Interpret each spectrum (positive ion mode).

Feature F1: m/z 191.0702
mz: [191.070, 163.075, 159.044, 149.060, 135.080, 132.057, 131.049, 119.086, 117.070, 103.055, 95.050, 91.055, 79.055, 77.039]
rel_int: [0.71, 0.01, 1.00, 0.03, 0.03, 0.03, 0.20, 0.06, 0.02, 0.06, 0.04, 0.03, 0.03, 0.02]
ion: ["C11H11O3+ precursor", "C10H11O2+ loss of CO", "C10H7O2+ loss of CH4O", "C9H9O2+ loss of C2H2O", "C9H11O+ loss of C2O2", null, "C9H7O+ loss of C2H4O2", "C9H11+ loss of C2O3", "C9H9+ loss of C2H2O3", "C8H7+ loss of C3H4O3", "C6H7O+ loss of C5H4O2", "C7H7+ loss of C4H4O3", "C6H7+ loss of C5H4O3", "C6H5+ loss of C5H6O3"]
Annotation: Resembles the [M+H-H2O]+ spectrum of Sinapyl alcohol (COc1cc(C=CCO)cc(OC)c1O, m/z 193.0859); the precursor differs by -H2. (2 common, 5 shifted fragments) That gives C11H11O3+. The link is tentative. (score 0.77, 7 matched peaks). Eluted at 158 s.

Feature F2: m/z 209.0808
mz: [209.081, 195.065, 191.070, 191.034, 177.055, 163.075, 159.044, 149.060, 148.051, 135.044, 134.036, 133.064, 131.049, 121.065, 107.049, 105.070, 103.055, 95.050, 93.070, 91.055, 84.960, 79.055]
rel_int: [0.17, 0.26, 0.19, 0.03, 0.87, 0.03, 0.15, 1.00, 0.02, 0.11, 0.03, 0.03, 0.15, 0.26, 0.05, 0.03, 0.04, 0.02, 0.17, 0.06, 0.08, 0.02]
ion: ["C11H13O4+ precursor", "C10H11O4+ loss of CH2", "C11H11O3+ loss of H2O", null, "C10H9O3+ loss of CH4O", null, "C10H7O2+ loss of CH6O2", "C9H9O2+ loss of C2H4O2", null, "C8H7O2+ loss of C3H6O2", null, null, "C9H7O+ loss of C2H6O3", "C8H9O+ loss of C3H4O3", "C7H7O+ loss of C4H6O3", null, null, null, "C7H9+ loss of C4H4O4", "C7H7+ loss of C4H6O4", null, null]
Annotation: Ion formula C11H13O4+; adduct and structure open. Eluted at 159 s.

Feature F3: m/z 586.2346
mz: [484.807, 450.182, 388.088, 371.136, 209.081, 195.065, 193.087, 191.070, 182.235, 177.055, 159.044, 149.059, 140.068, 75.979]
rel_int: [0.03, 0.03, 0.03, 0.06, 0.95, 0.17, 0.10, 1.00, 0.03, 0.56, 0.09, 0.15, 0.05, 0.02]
ion: [null, null, null, null, "C11H13O4+", "C10H11O4+", "C11H13O3+", "C11H11O3+", null, "C10H9O3+", "C10H7O2+", "C9H9O2+", null, null]
Annotation: C23H40NO16+; most likely C23H36O16 as [M+NH4]+. No structure assigned. Eluted at 159 s.
Ranked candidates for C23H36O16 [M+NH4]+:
0.12 COC(=O)C1=COC(OC2OC(COC3OC(CO)C(O)C(O)C3O)C(O)C(O)C2O)C2C(C)(O)CCC12O
0.06 COC(=O)C1=COC(OC2OC(COC3OC(CO)C(O)C(O)C3O)C(O)C(O)C2O)C2C(C)C(O)CC12O
0.82 none of these

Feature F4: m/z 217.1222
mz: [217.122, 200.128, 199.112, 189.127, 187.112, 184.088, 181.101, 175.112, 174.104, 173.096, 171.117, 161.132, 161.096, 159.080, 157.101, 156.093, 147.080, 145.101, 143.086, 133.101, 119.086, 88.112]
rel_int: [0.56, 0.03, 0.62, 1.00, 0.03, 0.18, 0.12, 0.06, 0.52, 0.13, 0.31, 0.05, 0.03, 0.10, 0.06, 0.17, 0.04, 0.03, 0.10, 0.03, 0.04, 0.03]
ion: ["C14H17O2+ precursor", null, "C14H15O+ loss of H2O", "C13H17O+ loss of CO", null, "C13H12O+•", "C14H13+ loss of 2 H2O", "C12H15O+ loss of C2H2O", "C12H14O+•", "C12H13O+ loss of C2H4O", "C13H15+ loss of CH2O2", "C12H17+ loss of C2O2", null, "C11H11O+ loss of C3H6O", "C12H13+ loss of C2H4O2", "C12H12+•", null, null, "C11H11+ loss of C3H6O2", null, null, null]
Annotation: Ion formula C14H17O2+; adduct and structure open. Eluted at 160 s.

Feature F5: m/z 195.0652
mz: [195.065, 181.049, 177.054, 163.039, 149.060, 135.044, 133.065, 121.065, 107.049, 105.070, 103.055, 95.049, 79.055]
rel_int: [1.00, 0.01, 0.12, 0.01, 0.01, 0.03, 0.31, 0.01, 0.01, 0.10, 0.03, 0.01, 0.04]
ion: ["C10H11O4+ precursor", null, "C10H9O3+ loss of H2O", "C9H7O3+ loss of CH4O", null, "C8H7O2+ loss of C2H4O2", "C9H9O+ loss of CH2O3", null, null, "C8H9+ loss of C2H2O4", "C8H7+ loss of C2H4O4", null, "C6H7+ loss of C4H4O4"]
Annotation: Ion formula C10H11O4+; adduct and structure open. Eluted at 163 s.

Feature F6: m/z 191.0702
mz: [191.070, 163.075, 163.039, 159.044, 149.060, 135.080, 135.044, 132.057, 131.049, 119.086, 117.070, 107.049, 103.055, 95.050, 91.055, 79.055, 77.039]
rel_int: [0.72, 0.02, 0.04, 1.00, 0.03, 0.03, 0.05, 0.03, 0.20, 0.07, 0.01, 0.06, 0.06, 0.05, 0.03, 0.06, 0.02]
ion: ["C11H11O3+ precursor", null, null, "C10H7O2+ loss of CH4O", null, null, "C8H7O2+ loss of C3H4O", null, "C9H7O+ loss of C2H4O2", "C9H11+ loss of C2O3", null, "C7H7O+ loss of C4H4O2", "C8H7+ loss of C3H4O3", "C6H7O+ loss of C5H4O2", null, "C6H7+ loss of C5H4O3", null]
Annotation: Ion formula C11H11O3+; adduct and structure open. Eluted at 164 s.

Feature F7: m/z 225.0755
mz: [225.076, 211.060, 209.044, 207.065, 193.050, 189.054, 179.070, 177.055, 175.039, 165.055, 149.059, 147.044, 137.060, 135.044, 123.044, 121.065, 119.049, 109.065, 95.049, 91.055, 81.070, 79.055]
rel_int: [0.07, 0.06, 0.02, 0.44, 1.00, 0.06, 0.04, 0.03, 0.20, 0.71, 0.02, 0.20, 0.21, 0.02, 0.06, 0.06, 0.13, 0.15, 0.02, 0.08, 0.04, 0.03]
ion: ["C11H13O5+ precursor", "C10H11O5+ loss of CH2", null, "C11H11O4+ loss of H2O", "C10H9O4+ loss of CH4O", "C11H9O3+ loss of 2 H2O", "C10H11O3+ loss of CH2O2", null, "C10H7O3+ loss of CH6O2", "C9H9O3+ loss of C2H4O2", null, "C9H7O2+ loss of C2H6O3", "C8H9O2+ loss of C3H4O3", null, "C7H7O2+ loss of C4H6O3", "C8H9O+ loss of C3H4O4", "C8H7O+ loss of C3H6O4", "C7H9O+ loss of C4H4O4", null, "C7H7+ loss of C4H6O5", "C6H9+ loss of C5H4O5", null]
Annotation: Ion formula C11H13O5+; adduct and structure open. Eluted at 164 s.

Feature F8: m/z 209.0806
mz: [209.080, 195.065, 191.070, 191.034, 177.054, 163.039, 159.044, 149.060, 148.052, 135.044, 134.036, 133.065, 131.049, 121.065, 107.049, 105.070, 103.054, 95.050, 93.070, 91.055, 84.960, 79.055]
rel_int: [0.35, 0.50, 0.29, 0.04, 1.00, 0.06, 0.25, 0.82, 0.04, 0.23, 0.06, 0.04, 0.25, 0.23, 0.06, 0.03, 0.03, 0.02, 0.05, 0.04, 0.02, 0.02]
ion: ["C11H13O4+ precursor", "C10H11O4+ loss of CH2", "C11H11O3+ loss of H2O", null, "C10H9O3+ loss of CH4O", "C9H7O3+ loss of C2H6O", "C10H7O2+ loss of CH6O2", "C9H9O2+ loss of C2H4O2", null, "C8H7O2+ loss of C3H6O2", null, null, "C9H7O+ loss of C2H6O3", "C8H9O+ loss of C3H4O3", "C7H7O+ loss of C4H6O3", null, null, null, "C7H9+ loss of C4H4O4", "C7H7+ loss of C4H6O4", null, null]
Annotation: Ion formula C11H13O4+; adduct and structure open. Possibly formed in the source. Eluted at 165 s.

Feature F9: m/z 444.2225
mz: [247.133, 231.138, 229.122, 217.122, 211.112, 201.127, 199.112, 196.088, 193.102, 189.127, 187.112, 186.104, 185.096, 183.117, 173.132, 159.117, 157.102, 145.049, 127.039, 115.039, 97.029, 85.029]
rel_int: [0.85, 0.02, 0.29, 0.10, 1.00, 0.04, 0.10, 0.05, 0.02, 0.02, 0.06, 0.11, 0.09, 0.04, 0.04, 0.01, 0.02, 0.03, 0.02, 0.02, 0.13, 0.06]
ion: ["C15H19O3+ loss of C6H15NO6", null, "C15H17O2+", "C14H17O2+", "C15H15O+", null, "C14H15O+", null, null, null, "C13H15O+", "C13H14O+•", "C13H13O+", "C14H15+", "C13H17+", null, null, null, null, null, "C5H5O2+", "C4H5O2+"]
Annotation: C21H34NO9+; most likely C21H30O9 as [M+NH4]+. No structure assigned. Eluted at 166 s.

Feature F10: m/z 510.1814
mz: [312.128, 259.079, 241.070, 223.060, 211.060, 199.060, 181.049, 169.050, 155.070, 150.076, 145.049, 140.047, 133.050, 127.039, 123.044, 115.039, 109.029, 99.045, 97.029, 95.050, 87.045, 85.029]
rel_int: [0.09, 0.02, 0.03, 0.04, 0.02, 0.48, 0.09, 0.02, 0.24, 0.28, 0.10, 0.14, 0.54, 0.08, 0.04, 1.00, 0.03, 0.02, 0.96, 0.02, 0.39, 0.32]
ion: ["C11H22NO9+ loss of C9H10O5", null, null, null, null, "C9H11O5+", "C9H9O4+", null, "C8H11O3+", "C5H12NO4+", "C6H9O4+", "C7H8O3+•", "C5H9O4+", "C6H7O3+", "C7H7O2+", "C5H7O3+", null, null, "C5H5O2+", null, "C4H7O2+", "C4H5O2+"]
Annotation: Ion formula C20H32NO14+; adduct and structure open. Likely class: Tannins. Eluted at 167 s.

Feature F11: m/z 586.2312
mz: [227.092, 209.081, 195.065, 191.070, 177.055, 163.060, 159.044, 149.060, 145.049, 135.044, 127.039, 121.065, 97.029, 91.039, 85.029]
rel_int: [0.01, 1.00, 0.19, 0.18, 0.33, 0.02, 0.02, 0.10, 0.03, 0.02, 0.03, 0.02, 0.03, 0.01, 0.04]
ion: [null, "C11H13O4+", "C10H11O4+", "C11H11O3+", "C10H9O3+", null, null, "C9H9O2+", null, null, null, null, null, null, null]
Annotation: C23H40NO16+; most likely C23H36O16 as [M+NH4]+. No structure assigned. Eluted at 168 s.
Ranked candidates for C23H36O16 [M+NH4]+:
0.12 COC(=O)C1=COC(OC2OC(COC3OC(CO)C(O)C(O)C3O)C(O)C(O)C2O)C2C(C)(O)CCC12O
0.06 COC(=O)C1=COC(OC2OC(COC3OC(CO)C(O)C(O)C3O)C(O)C(O)C2O)C2C(C)C(O)CC12O
0.82 none of these

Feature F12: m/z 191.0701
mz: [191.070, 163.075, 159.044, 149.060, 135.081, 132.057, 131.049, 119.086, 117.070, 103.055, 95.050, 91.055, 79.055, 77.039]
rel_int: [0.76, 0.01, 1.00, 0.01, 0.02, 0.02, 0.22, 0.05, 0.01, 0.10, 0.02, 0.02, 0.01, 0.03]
ion: ["C11H11O3+ precursor", null, "C10H7O2+ loss of CH4O", null, null, null, "C9H7O+ loss of C2H4O2", "C9H11+ loss of C2O3", null, "C8H7+ loss of C3H4O3", null, null, null, null]
Annotation: Ion formula C11H11O3+; adduct and structure open. Eluted at 169 s.

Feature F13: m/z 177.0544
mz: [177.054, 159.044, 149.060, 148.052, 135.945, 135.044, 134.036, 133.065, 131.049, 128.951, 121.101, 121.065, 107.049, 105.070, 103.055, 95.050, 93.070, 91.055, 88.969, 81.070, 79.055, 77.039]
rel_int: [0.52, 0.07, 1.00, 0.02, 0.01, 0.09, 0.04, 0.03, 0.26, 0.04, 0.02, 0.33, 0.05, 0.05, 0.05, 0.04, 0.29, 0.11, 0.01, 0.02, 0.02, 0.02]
ion: ["C10H9O3+ precursor", "C10H7O2+ loss of H2O", "C9H9O2+ loss of CO", null, null, "C8H7O2+ loss of C2H2O", null, null, "C9H7O+ loss of CH2O2", null, null, "C8H9O+ loss of C2O2", "C7H7O+ loss of C3H2O2", "C8H9+ loss of C2O3", "C8H7+ loss of C2H2O3", null, "C7H9+ loss of C3O3", "C7H7+ loss of C3H2O3", null, null, null, null]
Annotation: Ion formula C10H9O3+; adduct and structure open. Eluted at 170 s.

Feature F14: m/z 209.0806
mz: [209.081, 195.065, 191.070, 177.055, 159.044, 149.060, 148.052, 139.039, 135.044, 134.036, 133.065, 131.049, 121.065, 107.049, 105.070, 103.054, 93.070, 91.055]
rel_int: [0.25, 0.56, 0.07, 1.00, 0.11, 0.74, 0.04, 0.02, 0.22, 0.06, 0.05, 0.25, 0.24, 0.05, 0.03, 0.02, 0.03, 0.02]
ion: ["C11H13O4+ precursor", "C10H11O4+ loss of CH2", "C11H11O3+ loss of H2O", "C10H9O3+ loss of CH4O", "C10H7O2+ loss of CH6O2", "C9H9O2+ loss of C2H4O2", null, null, "C8H7O2+ loss of C3H6O2", null, "C9H9O+ loss of C2H4O3", "C9H7O+ loss of C2H6O3", "C8H9O+ loss of C3H4O3", "C7H7O+ loss of C4H6O3", null, null, null, null]
Annotation: Ion formula C11H13O4+; adduct and structure open. Possibly formed in the source. Eluted at 171 s.

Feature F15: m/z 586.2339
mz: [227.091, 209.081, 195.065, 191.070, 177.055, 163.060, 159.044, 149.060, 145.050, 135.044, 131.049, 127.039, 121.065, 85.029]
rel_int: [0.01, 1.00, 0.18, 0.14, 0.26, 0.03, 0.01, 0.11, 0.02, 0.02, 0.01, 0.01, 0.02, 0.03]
ion: [null, "C11H13O4+", "C10H11O4+", "C11H11O3+", "C10H9O3+", null, null, "C9H9O2+", null, null, null, null, null, null]
Annotation: C23H40NO16+; most likely C23H36O16 as [M+NH4]+. No structure assigned. Likely class: Prenol lipids. Eluted at 171 s.
Ranked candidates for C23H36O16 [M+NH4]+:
0.12 COC(=O)C1=COC(OC2OC(COC3OC(CO)C(O)C(O)C3O)C(O)C(O)C2O)C2C(C)(O)CCC12O
0.06 COC(=O)C1=COC(OC2OC(COC3OC(CO)C(O)C(O)C3O)C(O)C(O)C2O)C2C(C)C(O)CC12O
0.82 none of these

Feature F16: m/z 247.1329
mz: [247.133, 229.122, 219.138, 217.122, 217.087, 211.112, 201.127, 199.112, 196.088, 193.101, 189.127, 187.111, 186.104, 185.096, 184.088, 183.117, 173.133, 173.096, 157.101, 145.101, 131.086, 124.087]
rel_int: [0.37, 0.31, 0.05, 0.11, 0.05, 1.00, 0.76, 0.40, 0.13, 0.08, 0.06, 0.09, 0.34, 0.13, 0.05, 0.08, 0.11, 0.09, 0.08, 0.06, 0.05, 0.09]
ion: ["C15H19O3+ precursor", "C15H17O2+ loss of H2O", "C14H19O2+ loss of CO", "C14H17O2+ loss of CH2O", "C13H13O3+ loss of C2H6", "C15H15O+ loss of 2 H2O", "C14H17O+ loss of CH2O2", "C14H15O+ loss of CH4O2", "C14H12O+•", "C15H13+ loss of 3 H2O", "C13H17O+ loss of C2H2O2", "C13H15O+ loss of C2H4O2", "C13H14O+•", "C13H13O+ loss of C2H6O2", null, "C14H15+ loss of CH2O2 + H2O", "C13H17+ loss of C2H2O3", "C12H13O+ loss of C3H6O2", "C12H13+ loss of C3H6O3", "C11H13+ loss of C4H6O3", "C10H11+ loss of C5H8O3", null]
Annotation: Ion formula C15H19O3+; adduct and structure open. Eluted at 171 s.

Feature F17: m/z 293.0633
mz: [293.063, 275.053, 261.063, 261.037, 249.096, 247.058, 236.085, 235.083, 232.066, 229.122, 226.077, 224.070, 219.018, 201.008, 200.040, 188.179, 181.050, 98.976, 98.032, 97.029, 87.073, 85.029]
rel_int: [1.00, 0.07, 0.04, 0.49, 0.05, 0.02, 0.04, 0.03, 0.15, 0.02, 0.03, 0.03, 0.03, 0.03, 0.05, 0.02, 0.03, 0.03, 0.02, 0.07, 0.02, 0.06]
ion: ["C12H14NaO7+ precursor", "C12H12NaO6+ loss of H2O", null, "C11H10NaO6+ loss of CH4O", null, "C11H12NaO5+ loss of CH2O2", null, null, null, null, null, null, null, null, null, null, "C9H9O4+ loss of C3H5NaO3", null, null, "C5H5O2+ loss of C7H9NaO5", null, "C4H5O2+"]
Annotation: Ion formula C12H14NaO7+; adduct and structure open. Another ion of the same compound would help confirm this. Eluted at 173 s.

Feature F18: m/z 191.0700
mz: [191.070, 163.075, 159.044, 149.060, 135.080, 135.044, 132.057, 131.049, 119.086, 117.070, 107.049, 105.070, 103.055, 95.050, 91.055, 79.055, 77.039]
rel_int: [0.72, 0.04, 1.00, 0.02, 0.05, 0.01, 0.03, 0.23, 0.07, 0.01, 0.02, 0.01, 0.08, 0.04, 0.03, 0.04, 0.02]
ion: ["C11H11O3+ precursor", "C10H11O2+ loss of CO", "C10H7O2+ loss of CH4O", "C9H9O2+ loss of C2H2O", "C9H11O+ loss of C2O2", "C8H7O2+ loss of C3H4O", null, "C9H7O+ loss of C2H4O2", "C9H11+ loss of C2O3", "C9H9+ loss of C2H2O3", "C7H7O+ loss of C4H4O2", "C8H9+ loss of C3H2O3", "C8H7+ loss of C3H4O3", "C6H7O+ loss of C5H4O2", "C7H7+ loss of C4H4O3", "C6H7+ loss of C5H4O3", "C6H5+ loss of C5H6O3"]
Annotation: Level 3: related to the [M+H-H2O]+ ion of Sinapyl alcohol, COc1cc(C=CCO)cc(OC)c1O, with -H2 (-2.0157 Da). (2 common, 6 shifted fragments) That gives C11H11O3+. The scaffold is a hypothesis. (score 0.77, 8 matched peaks). Eluted at 174 s.

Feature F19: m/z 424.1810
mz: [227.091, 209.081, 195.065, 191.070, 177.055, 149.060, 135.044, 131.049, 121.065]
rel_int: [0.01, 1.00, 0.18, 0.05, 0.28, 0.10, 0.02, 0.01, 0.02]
ion: [null, "C11H13O4+", "C10H11O4+", "C11H11O3+", "C10H9O3+", "C9H9O2+", null, null, null]
Annotation: C17H30NO11+; most likely C17H26O11 as [M+NH4]+. No structure assigned. Eluted at 174 s.
Ranked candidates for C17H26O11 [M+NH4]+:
0.29 Ipolamiide, COC(=O)C1=COC(OC2OC(CO)C(O)C(O)C2O)C2C(C)(O)CCC12O
0.06 5,9-epi-penstemoside, COC(=O)C1=COC(OC2OC(CO)C(O)C(O)C2O)C2C(C)CC(O)C12O
0.06 Shanzhiside methyl ester, COC(=O)C1=COC(OC2OC(CO)C(O)C(O)C2O)C2C1C(O)CC2(C)O
0.59 none of these

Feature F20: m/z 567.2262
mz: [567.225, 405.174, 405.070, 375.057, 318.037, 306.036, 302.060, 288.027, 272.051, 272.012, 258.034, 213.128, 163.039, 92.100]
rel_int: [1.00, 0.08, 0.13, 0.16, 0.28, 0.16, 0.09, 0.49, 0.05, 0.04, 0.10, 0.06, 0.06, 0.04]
ion: ["C22H40NaO15+ precursor", "C16H30NaO10+ loss of C6H10O5", null, null, null, null, null, "C14H8O7+•", null, null, null, "C15H17O+", "C9H7O3+", null]
Annotation: C22H40NaO15+; most likely C22H40O15 as [M+Na]+. No structure assigned. Another ion of the same compound would help confirm this. Eluted at 175 s.

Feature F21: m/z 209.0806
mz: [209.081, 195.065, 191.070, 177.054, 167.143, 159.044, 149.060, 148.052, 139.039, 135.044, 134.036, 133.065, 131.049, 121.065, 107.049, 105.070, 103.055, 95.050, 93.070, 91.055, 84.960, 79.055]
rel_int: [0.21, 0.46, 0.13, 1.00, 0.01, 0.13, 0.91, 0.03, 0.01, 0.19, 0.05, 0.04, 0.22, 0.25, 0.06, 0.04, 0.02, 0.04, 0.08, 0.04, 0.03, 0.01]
ion: ["C11H13O4+ precursor", "C10H11O4+ loss of CH2", "C11H11O3+ loss of H2O", "C10H9O3+ loss of CH4O", null, "C10H7O2+ loss of CH6O2", "C9H9O2+ loss of C2H4O2", null, null, "C8H7O2+ loss of C3H6O2", null, "C9H9O+ loss of C2H4O3", "C9H7O+ loss of C2H6O3", "C8H9O+ loss of C3H4O3", "C7H7O+ loss of C4H6O3", null, null, null, "C7H9+ loss of C4H4O4", "C7H7+ loss of C4H6O4", null, null]
Annotation: Ion formula C11H13O4+; adduct and structure open. Possibly formed in the source. Eluted at 177 s.

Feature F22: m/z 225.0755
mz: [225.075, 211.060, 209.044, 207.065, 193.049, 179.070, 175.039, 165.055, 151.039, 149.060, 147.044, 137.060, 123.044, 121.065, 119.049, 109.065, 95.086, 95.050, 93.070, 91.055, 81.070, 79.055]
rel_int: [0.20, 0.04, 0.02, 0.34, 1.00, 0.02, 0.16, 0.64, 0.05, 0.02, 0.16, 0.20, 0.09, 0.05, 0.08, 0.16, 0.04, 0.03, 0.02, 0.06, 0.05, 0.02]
ion: ["C11H13O5+ precursor", null, null, "C11H11O4+ loss of H2O", "C10H9O4+ loss of CH4O", null, "C10H7O3+ loss of CH6O2", "C9H9O3+ loss of C2H4O2", "C8H7O3+ loss of C3H6O2", null, "C9H7O2+ loss of C2H6O3", "C8H9O2+ loss of C3H4O3", "C7H7O2+ loss of C4H6O3", "C8H9O+ loss of C3H4O4", "C8H7O+ loss of C3H6O4", "C7H9O+ loss of C4H4O4", null, null, null, "C7H7+ loss of C4H6O5", "C6H9+ loss of C5H4O5", null]
Annotation: Ion formula C11H13O5+; adduct and structure open. Eluted at 179 s.

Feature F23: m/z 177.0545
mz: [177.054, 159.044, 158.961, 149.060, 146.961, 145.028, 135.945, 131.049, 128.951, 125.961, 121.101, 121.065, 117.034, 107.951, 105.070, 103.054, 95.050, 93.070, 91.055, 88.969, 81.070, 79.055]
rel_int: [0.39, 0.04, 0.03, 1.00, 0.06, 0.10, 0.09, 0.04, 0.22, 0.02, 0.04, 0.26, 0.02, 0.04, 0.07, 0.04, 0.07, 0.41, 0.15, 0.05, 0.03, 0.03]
ion: ["C10H9O3+ precursor", null, null, "C9H9O2+ loss of CO", null, "C9H5O2+ loss of CH4O", null, "C9H7O+ loss of CH2O2", null, null, null, "C8H9O+ loss of C2O2", null, null, "C8H9+ loss of C2O3", "C8H7+ loss of C2H2O3", "C6H7O+ loss of C4H2O2", "C7H9+ loss of C3O3", "C7H7+ loss of C3H2O3", null, null, null]
Annotation: Ion formula C10H9O3+; adduct and structure open. Eluted at 179 s.

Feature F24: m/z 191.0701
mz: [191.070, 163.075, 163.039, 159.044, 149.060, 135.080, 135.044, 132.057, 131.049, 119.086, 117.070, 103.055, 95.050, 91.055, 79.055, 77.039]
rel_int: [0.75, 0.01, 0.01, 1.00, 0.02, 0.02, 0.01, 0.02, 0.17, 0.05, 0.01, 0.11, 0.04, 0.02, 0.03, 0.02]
ion: ["C11H11O3+ precursor", "C10H11O2+ loss of CO", "C9H7O3+ loss of C2H4", "C10H7O2+ loss of CH4O", "C9H9O2+ loss of C2H2O", "C9H11O+ loss of C2O2", "C8H7O2+ loss of C3H4O", null, "C9H7O+ loss of C2H4O2", "C9H11+ loss of C2O3", "C9H9+ loss of C2H2O3", "C8H7+ loss of C3H4O3", "C6H7O+ loss of C5H4O2", "C7H7+ loss of C4H4O3", "C6H7+ loss of C5H4O3", "C6H5+ loss of C5H6O3"]
Annotation: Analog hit: Sinapyl alcohol | COc1cc(C=CCO)cc(OC)c1O | [M+H-H2O]+ | delta -2.0157 | -H2. (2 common, 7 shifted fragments) Ion formula C11H11O3+. The formula is firmer than the structure. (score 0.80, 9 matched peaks). Eluted at 182 s.

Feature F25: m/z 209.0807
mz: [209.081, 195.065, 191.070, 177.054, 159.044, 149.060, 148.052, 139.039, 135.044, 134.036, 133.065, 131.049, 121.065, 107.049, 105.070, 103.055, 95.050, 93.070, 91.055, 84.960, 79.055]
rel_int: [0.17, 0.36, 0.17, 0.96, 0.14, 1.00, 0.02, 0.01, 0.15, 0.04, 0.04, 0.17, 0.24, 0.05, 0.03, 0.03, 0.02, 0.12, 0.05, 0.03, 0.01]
ion: ["C11H13O4+ precursor", "C10H11O4+ loss of CH2", "C11H11O3+ loss of H2O", "C10H9O3+ loss of CH4O", "C10H7O2+ loss of CH6O2", "C9H9O2+ loss of C2H4O2", null, null, "C8H7O2+ loss of C3H6O2", null, null, "C9H7O+ loss of C2H6O3", "C8H9O+ loss of C3H4O3", "C7H7O+ loss of C4H6O3", null, null, null, "C7H9+ loss of C4H4O4", "C7H7+ loss of C4H6O4", null, null]
Annotation: Ion formula C11H13O4+; adduct and structure open. Eluted at 182 s.

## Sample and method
Organism: Stachytarpheta cayennensis
MS platform: Q Exactive
Sample: method: C18 reverse phase, positive mode, Q Exactive; material: plant; latitude and longitude as deposited: 21.63 N, 158.05 W; extract: methanol-water (4:1)
Title: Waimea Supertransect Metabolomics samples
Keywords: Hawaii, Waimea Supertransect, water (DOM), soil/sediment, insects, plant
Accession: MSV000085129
